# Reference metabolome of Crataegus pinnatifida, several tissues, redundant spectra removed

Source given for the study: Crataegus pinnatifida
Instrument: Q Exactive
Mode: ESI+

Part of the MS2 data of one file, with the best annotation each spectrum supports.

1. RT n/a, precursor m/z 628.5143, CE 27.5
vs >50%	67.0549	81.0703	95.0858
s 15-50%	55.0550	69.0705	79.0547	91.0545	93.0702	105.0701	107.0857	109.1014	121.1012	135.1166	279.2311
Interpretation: Ion C36H70NO7+, likely [M+NH4]+ of C36H66O7; structure open. Confidence 0.94.
Assigned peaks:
  279.2311 C18H31O2+
  135.1166 C10H15+
  121.1012 C9H13+
  109.1014 C8H13+
  107.0857 C8H11+
  105.0701 C8H9+
  95.0858 C7H11+
  93.0702 C7H9+
  91.0545 C7H7+
  81.0703 C6H9+
  79.0547 C6H7+
  69.0705 C5H9+
  67.0549 C5H7+
  55.0550 C4H7+

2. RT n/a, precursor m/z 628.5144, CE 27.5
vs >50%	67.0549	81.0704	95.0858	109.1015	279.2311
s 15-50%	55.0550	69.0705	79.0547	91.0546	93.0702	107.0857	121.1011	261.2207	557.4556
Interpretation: Ion C36H70NO7+, likely [M+NH4]+ of C36H66O7; structure open. Confidence 0.94.
Assigned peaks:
  557.4556 C36H61O4+ loss of H9NO3
  279.2311 C18H31O2+
  261.2207 C18H29O+
  121.1011 C9H13+
  109.1015 C8H13+
  107.0857 C8H11+
  95.0858 C7H11+
  93.0702 C7H9+
  91.0546 C7H7+
  81.0704 C6H9+
  79.0547 C6H7+
  69.0705 C5H9+
  67.0549 C5H7+
  55.0550 C4H7+

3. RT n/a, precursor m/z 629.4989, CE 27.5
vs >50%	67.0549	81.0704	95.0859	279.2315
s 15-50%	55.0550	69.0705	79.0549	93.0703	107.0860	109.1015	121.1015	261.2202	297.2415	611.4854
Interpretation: Ion formula C36H69O8+; adduct and structure open. Class: Fatty Acyls. Confidence 0.92.
Assigned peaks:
  279.2315 C18H31O2+
  121.1015 C9H13+
  109.1015 C8H13+
  107.0860 C8H11+
  95.0859 C7H11+
  93.0703 C7H9+
  81.0704 C6H9+
  79.0549 C6H7+
  69.0705 C5H9+
  67.0549 C5H7+
  55.0550 C4H7+

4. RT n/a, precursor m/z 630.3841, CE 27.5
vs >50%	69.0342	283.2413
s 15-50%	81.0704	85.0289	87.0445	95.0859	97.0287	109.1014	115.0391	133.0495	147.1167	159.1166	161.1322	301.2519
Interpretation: Ion C32H56NO11+, likely [M+NH4]+ of C32H52O11; structure open. Class: Steroids and steroid derivatives. Confidence 1.00.
Assigned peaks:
  301.2519 C21H33O+
  283.2413 C21H31+
  161.1322 C12H17+
  159.1166 C12H15+
  147.1167 C11H15+
  133.0495 C5H9O4+
  115.0391 C5H7O3+
  109.1014 C8H13+
  97.0287 C5H5O2+
  95.0859 C7H11+
  87.0445 C4H7O2+
  85.0289 C4H5O2+
  81.0704 C6H9+
  69.0342 C4H5O+
Candidates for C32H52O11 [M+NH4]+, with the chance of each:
  CC(O)C1CCC2C3CC=C4CC(OC5OC(COC6OCC(O)(CO)C6O)C(O)C(O)C5O)CCC4(C)C3CCC12C (in silico), p=0.18
  something else, p=0.82

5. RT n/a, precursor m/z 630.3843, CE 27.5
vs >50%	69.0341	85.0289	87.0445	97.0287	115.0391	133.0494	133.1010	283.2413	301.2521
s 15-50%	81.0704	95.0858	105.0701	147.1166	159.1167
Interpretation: Ion C32H56NO11+, likely [M+NH4]+ of C32H52O11; structure open. Class: Steroids and steroid derivatives. Confidence 1.00.
Assigned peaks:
  301.2521 C21H33O+
  283.2413 C21H31+
  159.1167 C12H15+
  147.1166 C11H15+
  133.1010 C10H13+
  133.0494 C5H9O4+
  115.0391 C5H7O3+
  105.0701 C8H9+
  97.0287 C5H5O2+
  95.0858 C7H11+
  87.0445 C4H7O2+
  85.0289 C4H5O2+
  81.0704 C6H9+
  69.0341 C4H5O+
Candidates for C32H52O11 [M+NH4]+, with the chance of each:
  CC(O)C1CCC2C3CC=C4CC(OC5OC(COC6OCC(O)(CO)C6O)C(O)C(O)C5O)CCC4(C)C3CCC12C (in silico), p=0.18
  something else, p=0.82

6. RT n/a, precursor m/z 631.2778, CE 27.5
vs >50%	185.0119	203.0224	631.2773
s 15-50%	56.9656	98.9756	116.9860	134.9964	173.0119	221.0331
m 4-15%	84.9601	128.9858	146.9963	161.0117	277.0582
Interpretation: Unknown.

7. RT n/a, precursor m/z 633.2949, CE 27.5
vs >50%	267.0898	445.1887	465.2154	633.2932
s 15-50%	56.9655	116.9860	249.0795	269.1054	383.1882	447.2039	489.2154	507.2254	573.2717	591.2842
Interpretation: No confident match or formula.

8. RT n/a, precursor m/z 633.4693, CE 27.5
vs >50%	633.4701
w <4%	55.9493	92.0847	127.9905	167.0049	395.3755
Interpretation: Not annotated.

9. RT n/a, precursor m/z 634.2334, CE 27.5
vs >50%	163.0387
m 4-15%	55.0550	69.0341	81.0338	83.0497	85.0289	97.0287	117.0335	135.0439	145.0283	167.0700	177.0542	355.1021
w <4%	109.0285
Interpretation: Ion C27H40NO16+, likely [M+NH4]+ of C27H36O16; structure open. Confidence 0.99.
Assigned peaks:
  355.1021 C16H19O9+
  177.0542 C10H9O3+
  167.0700 C9H11O3+
  163.0387 C9H7O3+
  145.0283 C9H5O2+
  135.0439 C8H7O2+
  117.0335 C8H5O+
  97.0287 C5H5O2+
  85.0289 C4H5O2+
  83.0497 C5H7O+
  81.0338 C5H5O+
  69.0341 C4H5O+
  55.0550 C4H7+

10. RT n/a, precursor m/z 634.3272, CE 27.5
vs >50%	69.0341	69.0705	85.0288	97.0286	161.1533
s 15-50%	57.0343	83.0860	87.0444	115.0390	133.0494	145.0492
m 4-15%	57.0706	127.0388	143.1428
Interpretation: Ion C26H52NO16+, likely [M+NH4]+ of C26H48O16; structure open. Class: Fatty Acyls. Confidence 0.96.
Assigned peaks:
  161.1533 C9H21O2+
  145.0492 C6H9O4+
  143.1428 C9H19O+
  133.0494 C5H9O4+
  127.0388 C6H7O3+
  115.0390 C5H7O3+
  97.0286 C5H5O2+
  87.0444 C4H7O2+
  85.0288 C4H5O2+
  83.0860 C6H11+
  69.0705 C5H9+
  69.0341 C4H5O+
  57.0706 C4H9+
  57.0343 C3H5O+

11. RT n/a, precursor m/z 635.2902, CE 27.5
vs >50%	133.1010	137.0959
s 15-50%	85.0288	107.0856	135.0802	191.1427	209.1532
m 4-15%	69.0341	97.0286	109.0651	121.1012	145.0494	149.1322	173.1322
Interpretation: Ion formula C29H47O15+; adduct and structure open. Confidence 0.99.
Assigned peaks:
  209.1532 C13H21O2+
  191.1427 C13H19O+
  173.1322 C13H17+
  149.1322 C11H17+
  145.0494 C6H9O4+
  137.0959 C9H13O+
  135.0802 C9H11O+
  133.1010 C10H13+
  121.1012 C9H13+
  109.0651 C7H9O+
  107.0856 C8H11+
  97.0286 C5H5O2+
  85.0288 C4H5O2+
  69.0341 C4H5O+

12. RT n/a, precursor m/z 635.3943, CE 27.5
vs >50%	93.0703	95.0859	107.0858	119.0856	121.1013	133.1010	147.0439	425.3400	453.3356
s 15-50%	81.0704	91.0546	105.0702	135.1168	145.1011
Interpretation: Ion C39H55O7+, likely [M+H]+ of C39H54O7; structure open. Confidence 0.98.
Assigned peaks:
  453.3356 C30H45O3+ loss of C9H10O4
  147.0439 C9H7O2+
  145.1011 C11H13+
  135.1168 C10H15+
  133.1010 C10H13+
  121.1013 C9H13+
  119.0856 C9H11+
  107.0858 C8H11+
  105.0702 C8H9+
  95.0859 C7H11+
  93.0703 C7H9+
  91.0546 C7H7+
  81.0704 C6H9+

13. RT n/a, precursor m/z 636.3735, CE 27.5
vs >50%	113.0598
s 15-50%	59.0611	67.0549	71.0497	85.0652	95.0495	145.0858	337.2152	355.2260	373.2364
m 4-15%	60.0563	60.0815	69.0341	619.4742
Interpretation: Ion C34H54NO10+, likely [M+NH4]+ of C34H50O10; structure open. Class: Steroids and steroid derivatives. Confidence 0.99.
Assigned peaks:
  373.2364 C23H33O4+
  355.2260 C23H31O3+
  145.0858 C7H13O3+
  113.0598 C6H9O2+
  95.0495 C6H7O+
  85.0652 C5H9O+
  71.0497 C4H7O+
  69.0341 C4H5O+
  67.0549 C5H7+
Candidates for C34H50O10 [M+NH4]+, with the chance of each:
  COC1CC(OC2CCC3(C)C(CCC4C3CCC3(C)C(C5=CC(=O)OC5)C(OC(C)=O)CC43O)C2)OC(C)C1OC(C)=O, p=0.13
  COC1CC(OC2CCC3(C)C(CCC4C3CCC3(C)C(C5=CC(=O)OC5)C(OC(C)=O)CC43OC(C)=O)C2)OC(C)C1O (in silico), p=0.03
  something else, p=0.84

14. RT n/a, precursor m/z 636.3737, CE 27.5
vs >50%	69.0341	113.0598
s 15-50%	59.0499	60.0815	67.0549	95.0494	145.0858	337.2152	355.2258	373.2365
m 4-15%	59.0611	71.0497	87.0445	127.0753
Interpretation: Ion C34H54NO10+, likely [M+NH4]+ of C34H50O10; structure open. Class: Steroids and steroid derivatives. Confidence 0.99.
Assigned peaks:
  373.2365 C23H33O4+
  145.0858 C7H13O3+
  127.0753 C7H11O2+
  113.0598 C6H9O2+
  95.0494 C6H7O+
  87.0445 C4H7O2+
  71.0497 C4H7O+
  69.0341 C4H5O+
  67.0549 C5H7+
  59.0499 C3H7O+
Candidates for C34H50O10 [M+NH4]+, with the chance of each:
  COC1CC(OC2CCC3(C)C(CCC4C3CCC3(C)C(C5=CC(=O)OC5)C(OC(C)=O)CC43O)C2)OC(C)C1OC(C)=O, p=0.13
  COC1CC(OC2CCC3(C)C(CCC4C3CCC3(C)C(C5=CC(=O)OC5)C(OC(C)=O)CC43OC(C)=O)C2)OC(C)C1O (in silico), p=0.03
  something else, p=0.84

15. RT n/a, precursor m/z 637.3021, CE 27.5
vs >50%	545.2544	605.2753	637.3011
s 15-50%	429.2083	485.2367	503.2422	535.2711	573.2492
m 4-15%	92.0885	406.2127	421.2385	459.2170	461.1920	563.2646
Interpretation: Ion C37H41N4O6+, likely [M+H]+ of C37H40N4O6; structure open. Class: Tetrapyrroles and derivatives. Confidence 0.96.
Assigned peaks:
  637.3011 C37H41N4O6+ precursor
  605.2753 C36H37N4O5+ loss of CH4O
  573.2492 C35H33N4O4+ loss of C2H8O2
  563.2646 C34H35N4O4+ loss of C3H6O2
  545.2544 C34H33N4O3+ loss of C3H8O3
  535.2711 C33H35N4O3+ loss of C4H6O3
  503.2422 C31H35O6+ loss of C6H6N4
  485.2367 C34H31NO2+•
  429.2083 C29H25N4+
  406.2127 C24H28N3O3+
Candidates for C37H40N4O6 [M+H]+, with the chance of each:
  C=Cc1c(C)c2cc3[nH]c(cc4nc(c(CC(=O)OC)c5nc(cc1[nH]2)C(C)=C5C(=O)OC)C(CCC(=O)OC)C4C)c(C)c3C=C, p=0.23
  something else, p=0.77

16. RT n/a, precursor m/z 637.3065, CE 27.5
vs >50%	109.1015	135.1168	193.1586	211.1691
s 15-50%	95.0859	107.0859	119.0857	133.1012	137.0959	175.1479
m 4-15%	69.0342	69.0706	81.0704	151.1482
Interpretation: Ion C29H49O15+, likely [M+H]+ of C29H48O15; structure open. Confidence 0.75.
Assigned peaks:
  211.1691 C13H23O2+
  193.1586 C13H21O+
  175.1479 C13H19+
  151.1482 C11H19+
  137.0959 C9H13O+
  135.1168 C10H15+
  133.1012 C10H13+
  119.0857 C9H11+
  109.1015 C8H13+
  107.0859 C8H11+
  95.0859 C7H11+
  81.0704 C6H9+
  69.0706 C5H9+
  69.0342 C4H5O+

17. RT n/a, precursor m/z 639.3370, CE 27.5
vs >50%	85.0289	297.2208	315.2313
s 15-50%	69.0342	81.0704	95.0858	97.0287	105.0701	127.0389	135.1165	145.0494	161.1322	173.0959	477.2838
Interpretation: Ion C33H51O12+, likely [M+H]+ of C33H50O12; structure open. Class: Steroids and steroid derivatives. Confidence 0.96.
Assigned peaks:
  477.2838 C27H41O7+ loss of C6H10O5
  315.2313 C21H31O2+
  297.2208 C21H29O+
  173.0959 C12H13O+
  161.1322 C12H17+
  145.0494 C6H9O4+
  135.1165 C10H15+
  127.0389 C6H7O3+
  105.0701 C8H9+
  97.0287 C5H5O2+
  95.0858 C7H11+
  85.0289 C4H5O2+
  81.0704 C6H9+
  69.0342 C4H5O+

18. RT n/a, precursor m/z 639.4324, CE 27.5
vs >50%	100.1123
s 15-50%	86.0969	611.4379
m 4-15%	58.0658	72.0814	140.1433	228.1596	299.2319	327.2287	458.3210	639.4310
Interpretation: Ion C33H59N4O8+, likely [M+H]+ of C33H58N4O8; structure open. Class: Peptidomimetics. Confidence 0.98.
Assigned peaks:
  639.4310 C33H59N4O8+ precursor
  611.4379 C32H59N4O7+ loss of CO
  327.2287 C17H31N2O4+
  228.1596 C12H22NO3+
  140.1433 C9H18N+
  100.1123 C6H14N+
  86.0969 C5H12N+
  72.0814 C4H10N+
  58.0658 C3H8N+
Candidates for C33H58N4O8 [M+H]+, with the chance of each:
  Sporidesmolide-I, CC(C)CC1N=C(O)C(C(C)C)N=C(O)C(C(C)C)OC(=O)C(CC(C)C)N(C)C(=O)C(C(C)C)N=C(O)C(C(C)C)OC1=O, p=0.30
  CC(C)CC1NC(=O)C(C(C)C)NC(=O)CC(C)COC(=O)C(CC(C)C)N(C)C(=O)C(C(C)C)NC(=O)C(C(C)C)OC1=O, p=0.15
  something else, p=0.55

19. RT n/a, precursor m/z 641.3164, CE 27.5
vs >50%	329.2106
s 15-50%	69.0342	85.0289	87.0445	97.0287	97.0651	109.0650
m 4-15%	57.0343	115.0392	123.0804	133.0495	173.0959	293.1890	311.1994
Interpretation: Ion C32H49O13+, likely [M+H]+ of C32H48O13; structure open. Class: Steroids and steroid derivatives. Confidence 0.96.
Assigned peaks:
  329.2106 C21H29O3+
  173.0959 C12H13O+
  133.0495 C5H9O4+
  123.0804 C8H11O+
  115.0392 C5H7O3+
  109.0650 C7H9O+
  97.0651 C6H9O+
  97.0287 C5H5O2+
  87.0445 C4H7O2+
  85.0289 C4H5O2+
  69.0342 C4H5O+
  57.0343 C3H5O+

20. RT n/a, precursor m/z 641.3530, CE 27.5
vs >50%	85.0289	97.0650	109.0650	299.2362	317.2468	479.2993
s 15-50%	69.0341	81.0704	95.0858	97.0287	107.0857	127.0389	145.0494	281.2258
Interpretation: Ion C33H53O12+, likely [M+H]+ of C33H52O12; structure open. Class: Steroids and steroid derivatives. Confidence 1.00.
Assigned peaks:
  479.2993 C27H43O7+ loss of C6H10O5
  317.2468 C21H33O2+
  299.2362 C21H31O+
  281.2258 C21H29+
  145.0494 C6H9O4+
  127.0389 C6H7O3+
  109.0650 C7H9O+
  107.0857 C8H11+
  97.0650 C6H9O+
  97.0287 C5H5O2+
  95.0858 C7H11+
  85.0289 C4H5O2+
  81.0704 C6H9+
  69.0341 C4H5O+

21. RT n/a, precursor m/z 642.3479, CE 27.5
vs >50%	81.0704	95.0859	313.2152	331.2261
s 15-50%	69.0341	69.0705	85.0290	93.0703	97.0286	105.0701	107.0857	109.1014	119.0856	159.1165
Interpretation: Ion C32H52NO12+, likely [M+NH4]+ of C32H48O12; structure open. Class: Steroids and steroid derivatives. Confidence 0.97.
Assigned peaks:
  331.2261 C21H31O3+
  159.1165 C12H15+
  119.0856 C9H11+
  109.1014 C8H13+
  107.0857 C8H11+
  105.0701 C8H9+
  97.0286 C5H5O2+
  95.0859 C7H11+
  93.0703 C7H9+
  85.0290 C4H5O2+
  81.0704 C6H9+
  69.0705 C5H9+
  69.0341 C4H5O+

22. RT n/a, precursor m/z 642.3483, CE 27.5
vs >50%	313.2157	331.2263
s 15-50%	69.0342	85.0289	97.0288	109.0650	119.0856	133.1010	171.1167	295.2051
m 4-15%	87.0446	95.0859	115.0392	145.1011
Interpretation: Ion C32H52NO12+, likely [M+NH4]+ of C32H48O12; structure open. Class: Steroids and steroid derivatives. Confidence 0.98.
Assigned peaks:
  331.2263 C21H31O3+
  313.2157 C21H29O2+
  295.2051 C21H27O+
  171.1167 C13H15+
  145.1011 C11H13+
  133.1010 C10H13+
  119.0856 C9H11+
  115.0392 C5H7O3+
  109.0650 C7H9O+
  97.0288 C5H5O2+
  95.0859 C7H11+
  87.0446 C4H7O2+
  85.0289 C4H5O2+
  69.0342 C4H5O+

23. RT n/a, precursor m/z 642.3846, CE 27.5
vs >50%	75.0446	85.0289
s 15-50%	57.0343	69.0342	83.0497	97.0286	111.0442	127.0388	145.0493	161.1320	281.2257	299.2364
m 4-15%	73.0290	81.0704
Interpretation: Ion C33H56NO11+, likely [M+NH4]+ of C33H52O11; structure open. Class: Steroids and steroid derivatives. Confidence 0.99.
Assigned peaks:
  299.2364 C21H31O+
  281.2257 C21H29+
  161.1320 C12H17+
  145.0493 C6H9O4+
  127.0388 C6H7O3+
  111.0442 C6H7O2+
  97.0286 C5H5O2+
  85.0289 C4H5O2+
  83.0497 C5H7O+
  81.0704 C6H9+
  75.0446 C3H7O2+
  73.0290 C3H5O2+
  69.0342 C4H5O+
  57.0343 C3H5O+
Candidates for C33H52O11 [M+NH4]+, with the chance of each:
  Spongipregnoloside A, CC(=O)C1CCC2C3CC=C4CC(OC5OC(CO)C(O)C(O)C5OC5OC(C)C(O)C(O)C5O)CCC4(C)C3CCC12C, p=0.16
  Spongipregnoloside B, CC(=O)C1CCC2C3CC=C4CC(OC5OC(CO)C(OC6OC(C)C(O)C(O)C6O)C(O)C5O)CCC4(C)C3CCC12C, p=0.11
  CC(=O)C1CCC2C3CC=C4CC(OC5OC(C)C(O)C(OC6OC(CO)C(O)C(O)C6O)C5O)CCC4(C)C3CCC12C (in silico), p=0.07
  CC(=O)C1CCC2C3CC=C4CC(OC5OC(C)C(O)C(O)C5OC5OC(CO)C(O)C(O)C5O)CCC4(C)C3CCC12C (in silico), p=0.03
  something else, p=0.63

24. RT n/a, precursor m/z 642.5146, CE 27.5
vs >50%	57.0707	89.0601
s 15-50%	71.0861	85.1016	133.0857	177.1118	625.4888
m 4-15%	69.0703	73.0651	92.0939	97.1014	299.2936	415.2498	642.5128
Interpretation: Ion C33H72NO10+, likely [M+NH4]+ of C33H68O10; structure open. Class: Organooxygen compounds. Confidence 0.95.
Assigned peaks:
  642.5128 C33H72NO10+ precursor
  625.4888 C33H69O10+ loss of NH3
  299.2936 C19H39O2+
  177.1118 C8H17O4+
  133.0857 C6H13O3+
  97.1014 C7H13+
  89.0601 C4H9O2+
  85.1016 C6H13+
  73.0651 C4H9O+
  71.0861 C5H11+
  69.0703 C5H9+
  57.0707 C4H9+
Candidates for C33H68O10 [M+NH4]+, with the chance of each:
  CCCCCCCCCCCCCCCOCCOCCOCCOCCOCCOCCOCCOCCOCCO, p=0.30
  something else, p=0.70

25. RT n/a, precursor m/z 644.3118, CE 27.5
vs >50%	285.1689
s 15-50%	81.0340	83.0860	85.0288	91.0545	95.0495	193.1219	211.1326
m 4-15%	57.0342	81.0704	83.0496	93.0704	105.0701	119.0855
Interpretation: Ion C27H50NO16+, likely [M+NH4]+ of C27H46O16; structure open. Confidence 0.98.
Assigned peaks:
  285.1689 C15H25O5+
  211.1326 C12H19O3+
  193.1219 C12H17O2+
  119.0855 C9H11+
  105.0701 C8H9+
  95.0495 C6H7O+
  93.0704 C7H9+
  91.0545 C7H7+
  85.0288 C4H5O2+
  83.0860 C6H11+
  83.0496 C5H7O+
  81.0704 C6H9+
  81.0340 C5H5O+
  57.0342 C3H5O+

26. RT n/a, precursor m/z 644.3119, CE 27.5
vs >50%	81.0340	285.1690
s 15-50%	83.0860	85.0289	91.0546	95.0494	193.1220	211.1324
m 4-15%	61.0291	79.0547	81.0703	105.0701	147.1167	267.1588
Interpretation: Ion C27H50NO16+, likely [M+NH4]+ of C27H46O16; structure open. Confidence 0.98.
Assigned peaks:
  285.1690 C15H25O5+
  267.1588 C15H23O4+
  211.1324 C12H19O3+
  193.1220 C12H17O2+
  147.1167 C11H15+
  105.0701 C8H9+
  95.0494 C6H7O+
  91.0546 C7H7+
  85.0289 C4H5O2+
  83.0860 C6H11+
  81.0703 C6H9+
  81.0340 C5H5O+
  79.0547 C6H7+
  61.0291 C2H5O2+

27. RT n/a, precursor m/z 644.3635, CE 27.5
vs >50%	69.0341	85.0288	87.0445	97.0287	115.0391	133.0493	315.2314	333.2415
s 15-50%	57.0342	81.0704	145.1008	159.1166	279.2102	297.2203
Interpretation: Ion C32H54NO12+, likely [M+NH4]+ of C32H50O12; structure open. Class: Steroids and steroid derivatives. Confidence 0.97.
Assigned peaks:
  333.2415 C21H33O3+
  315.2314 C21H31O2+
  279.2102 C21H27+
  159.1166 C12H15+
  145.1008 C11H13+
  133.0493 C5H9O4+
  115.0391 C5H7O3+
  97.0287 C5H5O2+
  87.0445 C4H7O2+
  85.0288 C4H5O2+
  81.0704 C6H9+
  69.0341 C4H5O+
  57.0342 C3H5O+

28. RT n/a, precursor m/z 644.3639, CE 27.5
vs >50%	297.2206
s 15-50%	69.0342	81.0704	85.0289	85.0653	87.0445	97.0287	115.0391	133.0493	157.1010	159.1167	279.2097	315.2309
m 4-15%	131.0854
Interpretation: Ion C32H54NO12+, likely [M+NH4]+ of C32H50O12; structure open. Class: Steroids and steroid derivatives. Confidence 1.00.
Assigned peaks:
  297.2206 C21H29O+
  159.1167 C12H15+
  157.1010 C12H13+
  133.0493 C5H9O4+
  131.0854 C10H11+
  115.0391 C5H7O3+
  97.0287 C5H5O2+
  87.0445 C4H7O2+
  85.0653 C5H9O+
  85.0289 C4H5O2+
  81.0704 C6H9+
  69.0342 C4H5O+

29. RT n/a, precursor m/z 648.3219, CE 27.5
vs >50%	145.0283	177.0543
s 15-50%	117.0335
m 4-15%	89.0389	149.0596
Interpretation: Ion C30H50NO14+, likely [M+NH4]+ of C30H46O14; structure open. Confidence 0.98.
Assigned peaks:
  177.0543 C10H9O3+
  149.0596 C9H9O2+
  145.0283 C9H5O2+
  117.0335 C8H5O+
  89.0389 C7H5+

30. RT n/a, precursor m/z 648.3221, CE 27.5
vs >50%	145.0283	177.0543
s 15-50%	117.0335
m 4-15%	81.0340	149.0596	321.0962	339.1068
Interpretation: Ion C30H50NO14+, likely [M+NH4]+ of C30H46O14; structure open. Confidence 0.98.
Assigned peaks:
  339.1068 C16H19O8+
  321.0962 C16H17O7+
  177.0543 C10H9O3+
  149.0596 C9H9O2+
  145.0283 C9H5O2+
  117.0335 C8H5O+
  81.0340 C5H5O+

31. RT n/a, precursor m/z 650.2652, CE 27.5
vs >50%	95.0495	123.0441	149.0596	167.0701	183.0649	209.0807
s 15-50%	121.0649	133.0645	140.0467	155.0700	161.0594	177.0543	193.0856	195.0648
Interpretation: Ion C28H44NO16+, likely [M+NH4]+ of C28H40O16; structure open. Confidence 0.97.
Assigned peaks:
  209.0807 C11H13O4+
  195.0648 C10H11O4+
  193.0856 C11H13O3+
  183.0649 C9H11O4+
  177.0543 C10H9O3+
  167.0701 C9H11O3+
  161.0594 C10H9O2+
  155.0700 C8H11O3+
  149.0596 C9H9O2+
  140.0467 C7H8O3+•
  133.0645 C9H9O+
  123.0441 C7H7O2+
  121.0649 C8H9O+
  95.0495 C6H7O+

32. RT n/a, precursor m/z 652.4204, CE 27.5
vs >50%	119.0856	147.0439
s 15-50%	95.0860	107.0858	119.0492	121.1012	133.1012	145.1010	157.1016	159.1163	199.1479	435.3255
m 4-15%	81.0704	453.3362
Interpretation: Ion C39H58NO7+, likely [M+NH4]+ of C39H54O7; structure open. Confidence 0.98.
Assigned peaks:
  453.3362 C30H45O3+ loss of C9H13NO4
  435.3255 C30H43O2+
  199.1479 C15H19+
  159.1163 C12H15+
  157.1016 C12H13+
  147.0439 C9H7O2+
  145.1010 C11H13+
  133.1012 C10H13+
  121.1012 C9H13+
  119.0856 C9H11+
  119.0492 C8H7O+
  107.0858 C8H11+
  95.0860 C7H11+
  81.0704 C6H9+

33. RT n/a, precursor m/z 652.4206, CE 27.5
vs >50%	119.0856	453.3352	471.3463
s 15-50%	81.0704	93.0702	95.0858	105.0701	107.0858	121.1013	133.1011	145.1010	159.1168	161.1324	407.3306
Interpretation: Ion formula C39H58NO7+; adduct and structure open. Confidence 0.96.
Assigned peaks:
  471.3463 C30H47O4+ loss of C9H11NO3
  453.3352 C30H45O3+ loss of C9H13NO4
  407.3306 C29H43O+
  161.1324 C12H17+
  159.1168 C12H15+
  145.1010 C11H13+
  133.1011 C10H13+
  121.1013 C9H13+
  119.0856 C9H11+
  107.0858 C8H11+
  105.0701 C8H9+
  95.0858 C7H11+
  93.0702 C7H9+
  81.0704 C6H9+
